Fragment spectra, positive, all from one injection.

spec = Spectrum(title="S1", selected_ion_mz=226.0864, z="1+", mz=[226.0862,183.0441,72.0451,137.0595,98.0609,134.0602,155.0493,166.1230,208.1322,180.1382,222.0244,112.0756,57.0705,69.0704], intensity=[100,20,14,6,4,4,3,3,2,2,2,1,1,1], annotation=["precursor","C12H7O2+ (C2H5N lost)","C3H6NO+","C8H9O2+ (C6H3N lost)","","C8H8NO+ (C6H4O lost)","C11H7O+ (C3H5NO lost)","","","","","","",""])
Result: Composition C14H12NO2+; not identified further. It comes off at 255 s.

spec = Spectrum(title="S2", selected_ion_mz=220.1003, z="1+", mz=[146.0634,128.0530,102.0554,84.9602,112.0759,69.0705,135.0633,134.0602,220.0980,113.0795,58.0294,202.0885,102.9705,57.0341], intensity=[100,62,54,38,26,14,11,8,7,7,6,5,5,5], annotation=["C6H12NOS+ (C3H6O2 lost)","C6H10NS+ (C3H8O3 lost)","C4H8NO2+","","C6H10NO+","C5H9+","","C8H8NO+ (CH10O2S lost)","","","C2H4NO+","","","C3H5O+"])
Result: Ion C9H18NO3S+, likely [M+H]+ of C9H17NO3S; structure open. It comes off at 256 s.

spec = Spectrum(title="S3", selected_ion_mz=286.2013, z="1+", mz=[268.1909,286.2026,205.1221,74.0970,250.1797,187.1118,223.1335,241.1437,177.1276,72.0449,153.1275,159.1169,121.0649,145.1011], intensity=[100,83,56,47,31,29,27,27,25,25,24,22,19,16], annotation=["C15H26NO3+ (H2O lost)","precursor","C13H17O2+ (C2H11NO2 lost)","C4H12N+","","C13H15O+ (C2H13NO3 lost)","C13H19O3+ (C2H9NO lost)","C13H21O4+ (C2H7N lost)","C12H17O+","C3H6NO+","C10H17O+","C12H15+","C8H9O+","C11H13+"])
Result: Composition C15H28NO4+; not identified further. It comes off at 256 s.

spec = Spectrum(title="S4", selected_ion_mz=277.1548, z="1+", mz=[170.0813,128.0708,72.0450,100.0763,162.0917,116.0712,124.0217,192.0107,235.1685], intensity=[100,52,17,16,13,11,10,6,5], annotation=["C8H12NO3+","C6H10NO2+","C3H6NO+","C5H10NO+","C10H12NO+","C5H10NO2+","","",""])
Result: Ion C15H21N2O3+, likely [M+H]+ of C15H20N2O3; structure open. It comes off at 257 s.

spec = Spectrum(title="S5", selected_ion_mz=213.1599, z="1+", mz=[112.0760,213.1597,84.0813,86.0969,128.0707,69.0705,146.0812,72.0450,100.0761], intensity=[100,69,45,25,18,12,5,4,4], annotation=["C6H10NO+","precursor","C5H10N+","C5H12N+","C6H10NO2+ (C5H11N lost)","C5H9+","","",""])
Result: Composition C11H21N2O2+; not identified further. It comes off at 257 s.

spec = Spectrum(title="S6", selected_ion_mz=199.1442, z="1+", mz=[112.0760,114.0552,74.0971,199.1442,69.0705,100.0760,70.0294,72.0450,83.0861], intensity=[100,48,33,18,16,12,9,5,4], annotation=["C6H10NO+ (C4H9NO lost)","C5H8NO2+ (C5H11N lost)","C4H12N+","precursor","C5H9+","C5H10NO+ (C5H9NO lost)","C3H4NO+","C3H6NO+","C6H11+"])
Result: Ion C10H19N2O2+, likely [M+H]+ of C10H18N2O2; structure open. It comes off at 259 s.
Candidates for C10H18N2O2 [M+H]+, with the chance of each: 0.23 morpholin-4-yl(piperidin-1-yl)methanone, O=C(N1CCCCC1)N1CCOCC1; 0.77 not listed

spec = Spectrum(title="S7", selected_ion_mz=188.1282, z="1+", mz=[112.0759,130.0863,69.0705,188.1282,135.1168,153.1274,170.1176,59.0498], intensity=[100,25,23,5,5,3,3,3], annotation=["C6H10NO+ (C3H8O2 lost)","C6H12NO2+ (C3H6O lost)","C5H9+","precursor","","","",""])
Result: Ion C9H18NO3+, likely [M+H]+ of C9H17NO3; structure open. It comes off at 260 s.

spec = Spectrum(title="S8", selected_ion_mz=273.1961, z="1+", mz=[256.1695,273.1961,158.0965,144.0808,146.0965,106.0655,238.1595,132.9780,228.1744,132.0809,148.9893,149.9915,170.0960,81.0703], intensity=[100,100,29,23,12,9,6,6,5,5,4,4,4,3], annotation=["C17H22NO+ (NH3 lost)","precursor","C11H12N+","C10H10N+","C10H12N+","C7H8N+","C17H20N+ (H2O + NH3 lost)","","C16H22N+ (CH3NO lost)","C9H10N+","","","",""])
Result: Composition C17H25N2O+; not identified further. It comes off at 260 s.

spec = Spectrum(title="S9", selected_ion_mz=232.1180, z="1+", mz=[112.0759,156.1019,130.0864,69.0705,103.0393], intensity=[100,28,28,17,9], annotation=["C6H10NO+","C8H14NO2+ (C2H4O3 lost)","C6H12NO2+","C5H9+","C4H7O3+"])
Result: Ion C10H18NO5+, likely [M+H]+ of C10H17NO5; structure open. It comes off at 260 s.

spec = Spectrum(title="S10", selected_ion_mz=190.0863, z="1+", mz=[190.0862,162.0913,134.0601,108.0811,106.0655,55.0185,134.0966,105.0702], intensity=[100,49,39,20,5,5,4,3], annotation=["precursor","C10H12NO+ (CO lost)","C8H8NO+ (C3H4O lost)","C7H10N+ (C4H2O2 lost)","C7H8N+ (C4H4O2 lost)","C3H3O+","C9H12N+ (C2O2 lost)","C8H9+ (C3H3NO2 lost)"])
Result: Composition C11H12NO2+; not identified further. It comes off at 261 s.

spec = Spectrum(title="S11", selected_ion_mz=254.0999, z="1+", mz=[254.1001,156.1019,236.1653,86.0969,167.9933,72.0450,151.0754,110.0713,123.0805,112.0757,156.9985,107.9918,74.0264,105.0705], intensity=[100,11,10,10,8,5,4,4,4,4,3,3,3,2], annotation=["precursor","C8H14NO2+ (C2H3NaO3 lost)","","C5H12N+","","C3H6NO+","C9H11O2+","","C8H11O+","C6H10NO+","","","","C8H9+"])
Result: Ion C10H17NNaO5+, likely [M+Na]+ of C10H17NO5; structure open. Class: Piperidines. Another ion of the same compound would help confirm this. It comes off at 261 s.

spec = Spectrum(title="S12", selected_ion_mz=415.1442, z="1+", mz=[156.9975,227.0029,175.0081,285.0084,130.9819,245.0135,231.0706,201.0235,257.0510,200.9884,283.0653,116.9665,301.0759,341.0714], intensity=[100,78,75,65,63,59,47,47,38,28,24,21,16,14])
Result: No annotation. It comes off at 262 s.

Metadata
Acquired on: Q Exactive HF
Preparation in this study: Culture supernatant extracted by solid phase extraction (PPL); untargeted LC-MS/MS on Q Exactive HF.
Run details: extract: solid phase extraction (PPL); material: culture supernatant
Study: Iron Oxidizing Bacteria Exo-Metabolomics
